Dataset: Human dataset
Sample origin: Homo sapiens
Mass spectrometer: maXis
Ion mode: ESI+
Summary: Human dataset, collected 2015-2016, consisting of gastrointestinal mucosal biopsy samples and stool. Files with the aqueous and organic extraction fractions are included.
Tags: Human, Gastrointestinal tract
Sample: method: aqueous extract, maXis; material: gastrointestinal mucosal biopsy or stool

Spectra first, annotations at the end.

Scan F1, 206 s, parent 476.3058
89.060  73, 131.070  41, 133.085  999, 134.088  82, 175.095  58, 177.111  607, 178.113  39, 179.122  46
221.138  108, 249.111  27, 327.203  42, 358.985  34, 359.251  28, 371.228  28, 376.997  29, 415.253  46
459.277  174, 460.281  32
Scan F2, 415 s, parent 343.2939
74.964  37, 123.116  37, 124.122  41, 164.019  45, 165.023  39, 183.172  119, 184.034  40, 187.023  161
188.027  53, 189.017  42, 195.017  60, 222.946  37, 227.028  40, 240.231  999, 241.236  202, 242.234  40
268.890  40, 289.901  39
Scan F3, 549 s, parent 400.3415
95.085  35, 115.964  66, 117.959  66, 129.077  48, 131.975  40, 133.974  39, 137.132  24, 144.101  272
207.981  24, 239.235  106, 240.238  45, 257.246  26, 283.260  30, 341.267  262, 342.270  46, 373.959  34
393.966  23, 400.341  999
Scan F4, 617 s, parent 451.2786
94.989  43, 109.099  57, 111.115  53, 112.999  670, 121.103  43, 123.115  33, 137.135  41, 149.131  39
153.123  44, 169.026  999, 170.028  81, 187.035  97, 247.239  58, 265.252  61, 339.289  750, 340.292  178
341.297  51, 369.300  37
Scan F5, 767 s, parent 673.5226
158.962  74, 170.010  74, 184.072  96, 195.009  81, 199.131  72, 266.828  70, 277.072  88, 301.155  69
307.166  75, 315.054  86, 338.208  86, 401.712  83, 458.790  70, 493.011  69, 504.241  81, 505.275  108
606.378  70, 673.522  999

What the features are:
F1 (476.3058): [M+NH4]+ of C20H42O11: decaethylene glycol, OCCOCCOCCOCCOCCOCCOCCOCCOCCOCCO, or an isomer much like it. Confidence 0.92.
Chance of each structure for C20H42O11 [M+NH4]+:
- decaethylene glycol, OCCOCCOCCOCCOCCOCCOCCOCCOCCOCCO 0.43
- other 0.57
Peaks:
- 89.060 C4H9O2+
- 131.070 C6H11O3+
- 133.085 C6H13O3+
- 175.095 C8H15O4+
- 177.111 C8H17O4+
- 221.138 C10H21O5+
- 415.253 C18H39O10+
- 459.277 C20H43O11+
F2 (343.2939): Composition C19H39N2O3+; not identified further. Likely class: Carboxylic acids and derivatives.
Peaks:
- 240.231 C15H30NO+
F3 (400.3415): Composition C23H46NO4+; not identified further. Likely class: Fatty Acyls. Confidence 1.00.
Peaks:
- 95.085 C7H11+
- 137.132 C10H17+
- 144.101 C7H14NO2+
- 239.235 C16H31O+
- 257.246 C16H33O2+
- 341.267 C20H37O4+
- 400.341 C23H46NO4+ (precursor)
F4 (451.2786): Ion C22H44O7P+, likely [M+H]+ of C22H43O7P; structure open. Confidence 0.91.
Chance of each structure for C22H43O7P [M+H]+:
- CCCCCCCCC=CCCCCCCCC(=O)OCC(O)COP(=O)(O)OC 0.51
- CCCCCCCCC=CCCCCCCCC(=O)OC(CO)COP(=O)(O)OC 0.08
- other 0.41
Peaks:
- 94.989 CH4O3P+
- 111.115 C8H15+
- 112.999 CH6O4P+
- 169.026 C4H10O5P+
- 187.035 C4H12O6P+
- 265.252 C18H33O+
- 339.289 C21H39O3+
F5 (673.5226): Level 3: SM 32:2;O2 | C37H73N2O6P | [M+H]+. Sum composition; the individual chains are not resolved.
Peaks:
- 184.072 C5H15NO4P+
- 199.131 C11H19O3+
- 673.522 C37H74N2O6P+ (precursor)
